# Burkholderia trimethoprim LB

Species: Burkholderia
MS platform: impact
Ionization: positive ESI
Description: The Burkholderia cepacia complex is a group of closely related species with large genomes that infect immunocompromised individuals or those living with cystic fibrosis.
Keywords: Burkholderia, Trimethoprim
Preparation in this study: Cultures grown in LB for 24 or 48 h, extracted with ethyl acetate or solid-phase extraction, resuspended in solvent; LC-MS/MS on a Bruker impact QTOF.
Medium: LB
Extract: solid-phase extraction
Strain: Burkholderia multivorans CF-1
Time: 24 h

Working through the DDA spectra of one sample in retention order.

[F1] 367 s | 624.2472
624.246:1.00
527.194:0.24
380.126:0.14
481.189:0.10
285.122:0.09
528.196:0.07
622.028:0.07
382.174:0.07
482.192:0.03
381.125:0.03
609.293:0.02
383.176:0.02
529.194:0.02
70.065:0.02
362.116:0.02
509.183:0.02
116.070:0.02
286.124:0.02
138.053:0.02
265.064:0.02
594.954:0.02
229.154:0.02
C29H39N5NaO7S+; most likely C29H39N5O7S as [M+Na]+. No structure assigned.
Assigned peaks: 70.065 C4H8N+; 116.070 C5H10NO2+; 138.053 C5H9NNaO2+; 229.154 C11H21N2O3+; 285.122 C14H18N2NaO3+; 362.116 C15H21N3NaO4S+; 481.189 C23H30N4NaO4S+; 509.183 C24H30N4NaO5S+; 527.194 C24H32N4NaO6S+ loss of C5H7NO; 624.246 precursor
Structure candidates for C29H39N5O7S [M+Na]+, most likely first: 0.15 CSCCC(NC(=O)C1CCC(=O)N1)C(=O)N1CCCC1C(=O)NC(Cc1ccccc1)C(=O)N1CCCC1C(=O)O (in silico); 0.85 none of these

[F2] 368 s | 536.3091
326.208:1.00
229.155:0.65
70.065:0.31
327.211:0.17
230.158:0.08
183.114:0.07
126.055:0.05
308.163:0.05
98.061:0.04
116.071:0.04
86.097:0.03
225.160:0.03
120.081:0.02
C26H42N5O7+; most likely C26H41N5O7 as [M+H]+. No structure assigned. Likely class: Polypeptides.
Assigned peaks: 70.065 C4H8N+; 126.055 C6H8NO2+; 183.114 C9H15N2O2+; 229.155 C11H21N2O3+; 326.208 C16H28N3O4+
Structure candidates for C26H41N5O7 [M+H]+, most likely first: 0.08 CC(C)CC(NC(=O)C1CCCN1C(=O)C1CCCN1C(=O)C(NC(=O)C1CCC(=O)N1)C(C)C)C(=O)O (in silico); 0.05 CCC(C)C(NC(=O)C1CCCN1C(=O)C1CCCN1C(=O)C(NC(=O)C1CCC(=O)N1)C(C)C)C(=O)O (in silico); 0.87 none of these

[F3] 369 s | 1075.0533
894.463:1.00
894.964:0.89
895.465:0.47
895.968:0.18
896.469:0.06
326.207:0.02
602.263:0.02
Unassigned.

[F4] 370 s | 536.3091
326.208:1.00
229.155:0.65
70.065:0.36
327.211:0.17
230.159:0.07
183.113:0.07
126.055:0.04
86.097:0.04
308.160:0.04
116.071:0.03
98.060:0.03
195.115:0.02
C26H42N5O7+; most likely C26H41N5O7 as [M+H]+. No structure assigned. Likely class: Polypeptides.
Assigned peaks: 70.065 C4H8N+; 86.097 C5H12N+; 126.055 C6H8NO2+; 183.113 C9H15N2O2+; 229.155 C11H21N2O3+; 326.208 C16H28N3O4+
Structure candidates for C26H41N5O7 [M+H]+, most likely first: 0.08 CC(C)CC(NC(=O)C1CCCN1C(=O)C1CCCN1C(=O)C(NC(=O)C1CCC(=O)N1)C(C)C)C(=O)O (in silico); 0.05 CCC(C)C(NC(=O)C1CCCN1C(=O)C1CCCN1C(=O)C(NC(=O)C1CCC(=O)N1)C(C)C)C(=O)O (in silico); 0.87 none of these

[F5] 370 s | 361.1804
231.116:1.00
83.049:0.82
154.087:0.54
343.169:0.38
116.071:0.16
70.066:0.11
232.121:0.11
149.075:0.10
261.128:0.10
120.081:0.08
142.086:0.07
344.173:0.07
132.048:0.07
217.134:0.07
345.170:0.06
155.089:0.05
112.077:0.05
C16H29N2O5S+; most likely C16H28N2O5S as [M+H]+. No structure assigned. Likely class: Fatty Acyls.
Assigned peaks: 70.066 C4H8N+; 83.049 C5H7O+; 112.077 C6H10NO+; 116.071 C5H10NO2+; 120.081 C8H10N+; 132.048 C5H10NOS+; 142.086 C7H12NO2+; 149.075 C5H13N2OS+; 154.087 C8H12NO2+; 217.134 C13H17N2O+; 231.116 C10H19N2O2S+; 261.128 C11H21N2O3S+; 343.169 C16H27N2O4S+ loss of H2O
Structure candidates for C16H28N2O5S [M+H]+, most likely first: 0.30 CC(C)=CC(=O)SCCNC(=O)CCNC(=O)C(O)C(C)(C)CO; 0.04 CCC=CC(=O)N(CCC(=O)NCCS)C(=O)C(O)C(C)(C)CO; 0.03 CCC=CC(=O)SCCNC(=O)CCNC(=O)C(O)C(C)(C)CO (in silico); 0.63 none of these

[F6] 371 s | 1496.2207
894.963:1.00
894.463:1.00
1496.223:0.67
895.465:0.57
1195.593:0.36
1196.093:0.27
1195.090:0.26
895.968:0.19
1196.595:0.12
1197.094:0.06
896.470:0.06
Unknown.

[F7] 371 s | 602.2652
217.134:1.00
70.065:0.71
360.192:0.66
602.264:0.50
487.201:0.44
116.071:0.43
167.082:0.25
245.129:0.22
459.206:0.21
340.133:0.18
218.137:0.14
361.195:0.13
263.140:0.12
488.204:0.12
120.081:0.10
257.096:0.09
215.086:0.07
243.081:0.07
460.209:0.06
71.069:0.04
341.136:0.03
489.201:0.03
C29H40N5O7S+; most likely C29H39N5O7S as [M+H]+. No structure assigned. Likely class: Polypeptides.
Assigned peaks: 70.065 C4H8N+; 116.071 C5H10NO2+; 120.081 C8H10N+; 167.082 C8H11N2O2+; 217.134 C13H17N2O+; 245.129 C14H17N2O2+; 263.140 C14H19N2O3+; 340.133 C15H22N3O4S+; 459.206 C23H31N4O4S+; 487.201 C24H31N4O5S+; 602.264 precursor
Structure candidates for C29H39N5O7S [M+H]+, most likely first: 0.17 CSCCC(NC(=O)C1CCC(=O)N1)C(=O)N1CCCC1C(=O)NC(Cc1ccccc1)C(=O)N1CCCC1C(=O)O (in silico); 0.83 none of these

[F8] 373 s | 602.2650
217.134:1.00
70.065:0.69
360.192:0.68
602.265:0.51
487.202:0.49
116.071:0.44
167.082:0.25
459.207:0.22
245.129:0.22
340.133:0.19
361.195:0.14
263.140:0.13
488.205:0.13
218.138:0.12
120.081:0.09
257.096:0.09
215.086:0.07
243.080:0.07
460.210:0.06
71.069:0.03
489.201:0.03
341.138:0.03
C29H40N5O7S+; most likely C29H39N5O7S as [M+H]+. No structure assigned. Likely class: Polypeptides.
Assigned peaks: 70.065 C4H8N+; 116.071 C5H10NO2+; 120.081 C8H10N+; 167.082 C8H11N2O2+; 217.134 C13H17N2O+; 243.080 C10H15N2O3S+; 245.129 C14H17N2O2+; 263.140 C14H19N2O3+; 340.133 C15H22N3O4S+; 459.207 C23H31N4O4S+; 487.202 C24H31N4O5S+; 602.265 precursor
Structure candidates for C29H39N5O7S [M+H]+, most likely first: 0.17 CSCCC(NC(=O)C1CCC(=O)N1)C(=O)N1CCCC1C(=O)NC(Cc1ccccc1)C(=O)N1CCCC1C(=O)O (in silico); 0.83 none of these

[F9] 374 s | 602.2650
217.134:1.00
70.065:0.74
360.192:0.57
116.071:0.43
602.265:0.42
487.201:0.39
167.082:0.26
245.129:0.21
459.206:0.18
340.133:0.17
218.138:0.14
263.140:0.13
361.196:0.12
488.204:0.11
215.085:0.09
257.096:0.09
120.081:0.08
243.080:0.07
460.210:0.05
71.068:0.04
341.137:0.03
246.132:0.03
C29H40N5O7S+; most likely C29H39N5O7S as [M+H]+. No structure assigned. Likely class: Polypeptides.
Assigned peaks: 70.065 C4H8N+; 116.071 C5H10NO2+; 120.081 C8H10N+; 167.082 C8H11N2O2+; 217.134 C13H17N2O+; 245.129 C14H17N2O2+; 263.140 C14H19N2O3+; 340.133 C15H22N3O4S+; 459.206 C23H31N4O4S+; 487.201 C24H31N4O5S+; 602.265 precursor
Structure candidates for C29H39N5O7S [M+H]+, most likely first: 0.17 CSCCC(NC(=O)C1CCC(=O)N1)C(=O)N1CCCC1C(=O)NC(Cc1ccccc1)C(=O)N1CCCC1C(=O)O (in silico); 0.83 none of these

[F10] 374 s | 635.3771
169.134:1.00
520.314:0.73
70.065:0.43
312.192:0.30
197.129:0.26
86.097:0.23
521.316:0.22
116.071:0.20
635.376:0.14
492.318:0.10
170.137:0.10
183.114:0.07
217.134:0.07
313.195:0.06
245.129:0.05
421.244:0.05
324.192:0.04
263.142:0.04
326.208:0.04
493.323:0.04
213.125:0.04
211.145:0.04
C31H51N6O8+; most likely C31H50N6O8 as [M+H]+. No structure assigned. Likely class: Polypeptides.
Assigned peaks: 70.065 C4H8N+; 86.097 C5H12N+; 116.071 C5H10NO2+; 169.134 C9H17N2O+; 183.114 C9H15N2O2+; 197.129 C10H17N2O2+; 217.134 C13H17N2O+; 245.129 C14H17N2O2+; 312.192 C15H26N3O4+; 324.192 C16H26N3O4+; 326.208 C16H28N3O4+; 492.318 C25H42N5O5+; 520.314 C26H42N5O6+; 635.376 precursor

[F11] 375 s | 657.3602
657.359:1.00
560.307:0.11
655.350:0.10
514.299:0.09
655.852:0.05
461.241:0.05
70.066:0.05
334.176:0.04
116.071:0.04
C31H50N6NaO8+; most likely C31H50N6O8 as [M+Na]+. No structure assigned. Likely class: Polypeptides. This ion alone may not settle the call.
Assigned peaks: 70.066 C4H8N+; 116.071 C5H10NO2+; 560.307 C26H43N5NaO7+ loss of C5H7NO; 657.359 precursor

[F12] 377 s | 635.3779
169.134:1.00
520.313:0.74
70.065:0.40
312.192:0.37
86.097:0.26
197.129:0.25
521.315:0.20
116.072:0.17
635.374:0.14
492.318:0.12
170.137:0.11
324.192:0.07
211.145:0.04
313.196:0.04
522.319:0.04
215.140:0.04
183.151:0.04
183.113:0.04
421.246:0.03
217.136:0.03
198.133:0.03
C31H51N6O8+; most likely C31H50N6O8 as [M+H]+. No structure assigned.
Assigned peaks: 70.065 C4H8N+; 86.097 C5H12N+; 116.072 C5H10NO2+; 169.134 C9H17N2O+; 197.129 C10H17N2O2+; 211.145 C11H19N2O2+; 312.192 C15H26N3O4+; 324.192 C16H26N3O4+; 492.318 C25H42N5O5+; 520.313 C26H42N5O6+; 635.374 precursor
